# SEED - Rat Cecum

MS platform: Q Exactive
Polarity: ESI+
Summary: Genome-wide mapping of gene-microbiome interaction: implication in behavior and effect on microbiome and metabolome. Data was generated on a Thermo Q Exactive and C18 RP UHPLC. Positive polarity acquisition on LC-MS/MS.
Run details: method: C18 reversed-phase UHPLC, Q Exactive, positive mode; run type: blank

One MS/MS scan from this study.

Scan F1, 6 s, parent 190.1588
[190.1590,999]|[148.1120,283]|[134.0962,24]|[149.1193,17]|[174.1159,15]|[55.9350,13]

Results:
F1 (190.1588): Likely formula C13H19N ([M+H]+, ion C13H20N+).
Annotated peaks: m/z 134.0962 C9H12N+ loss of C4H8; m/z 148.1120 C10H14N+ loss of C3H6; m/z 190.1590 C13H20N+ precursor
